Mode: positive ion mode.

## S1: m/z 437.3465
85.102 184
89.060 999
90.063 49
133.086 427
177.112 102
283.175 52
C23H49O7+; most likely C23H48O7 as [M+H]+. No structure assigned. Class: Organooxygen compounds. Estimated probability 0.99. Observed at 5.4 min.
Peak assignments: m/z 85.102 C6H13+; m/z 89.060 C4H9O2+; m/z 177.112 C8H17O4+; m/z 283.175 C12H27O7+
Structure candidates for C23H48O7 [M+H]+, most likely first: 47% CCCCCCCCCCCOCCOCCOCCOCCOCCOCCO; 53% other

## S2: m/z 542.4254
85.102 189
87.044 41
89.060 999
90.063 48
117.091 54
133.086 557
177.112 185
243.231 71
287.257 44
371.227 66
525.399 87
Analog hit: Polidocanol | CCCCCCCCCCCCOCCOCCOCCOCCOCCOCCOCCOCCOCCO | [M+NH4]+ | delta -58.0419 | -C3H6O. Likely C27H56O9, observed as [M+NH4]+. The scaffold is a hypothesis. Observed at 5.4 min.
Peak assignments: m/z 85.102 C6H13+; m/z 87.044 C4H7O2+; m/z 89.060 C4H9O2+; m/z 117.091 C6H13O2+; m/z 177.112 C8H17O4+; m/z 243.231 C15H31O2+; m/z 371.227 C16H35O9+; m/z 525.399 C27H57O9+

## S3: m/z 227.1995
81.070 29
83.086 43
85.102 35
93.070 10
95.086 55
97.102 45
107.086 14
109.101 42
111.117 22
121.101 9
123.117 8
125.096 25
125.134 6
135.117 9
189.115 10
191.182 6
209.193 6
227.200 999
Ion formula C14H27O2+; adduct and structure open. Estimated probability 1.00. Observed at 5.4 min.
Peak assignments: m/z 81.070 C6H9+; m/z 83.086 C6H11+; m/z 85.102 C6H13+; m/z 93.070 C7H9+; m/z 95.086 C7H11+; m/z 97.102 C7H13+; m/z 107.086 C8H11+; m/z 109.101 C8H13+; m/z 111.117 C8H15+; m/z 121.101 C9H13+; m/z 123.117 C9H15+; m/z 125.096 C8H13O+; m/z 227.200 precursor

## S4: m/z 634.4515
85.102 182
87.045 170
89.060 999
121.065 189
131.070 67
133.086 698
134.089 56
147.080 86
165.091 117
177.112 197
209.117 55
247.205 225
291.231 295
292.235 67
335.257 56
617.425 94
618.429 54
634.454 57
[M+NH4]+ of Nonoxynol-9 (C33H60O10); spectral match. C(COCCOCCOCCOCCOCCOCCOCCO)OCCOc1ccc(CCCCCCCCC)cc1. Compound class: Benzenoids > Phenol ethers. Observed at 5.4 min.
Peak assignments: m/z 85.102 C6H13+ (piece *CCCCCC); m/z 87.045 C4H7O2+; m/z 89.060 C4H9O2+ (piece *CCOCCO); m/z 121.065 C8H9O+; m/z 131.070 C6H11O3+; m/z 147.080 C10H11O+; m/z 165.091 C10H13O2+; m/z 177.112 C8H17O4+ (piece *CCOCCOCCOCCO); m/z 209.117 C12H17O3+; m/z 247.205 C17H27O+ (piece *CCOc1ccc(CCCCCCCCC)cc1); m/z 291.231 C19H31O2+ (piece *CCOCCOc1ccc(CCCCCCCCC)cc1); m/z 335.257 C21H35O3+ (piece *CCOCCOCCOc1ccc(CCCCCCCCC)cc1); m/z 617.425 C33H61O10+; m/z 634.454 precursor

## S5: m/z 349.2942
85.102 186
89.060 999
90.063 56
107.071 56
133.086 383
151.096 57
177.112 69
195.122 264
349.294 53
Ion formula C19H41O5+; adduct and structure open. Class: Organooxygen compounds. Estimated probability 1.00. Observed at 5.4 min.
Peak assignments: m/z 85.102 C6H13+; m/z 107.071 C4H11O3+; m/z 151.096 C6H15O4+; m/z 195.122 C8H19O5+; m/z 349.294 precursor

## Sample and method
Listed for the study as a whole: Homo sapiens, environmental samples
MS platform: Orbitrap (Q-Exactive)
Study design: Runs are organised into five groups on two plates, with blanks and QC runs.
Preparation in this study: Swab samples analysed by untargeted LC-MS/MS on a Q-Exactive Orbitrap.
Material: swab
MassIVE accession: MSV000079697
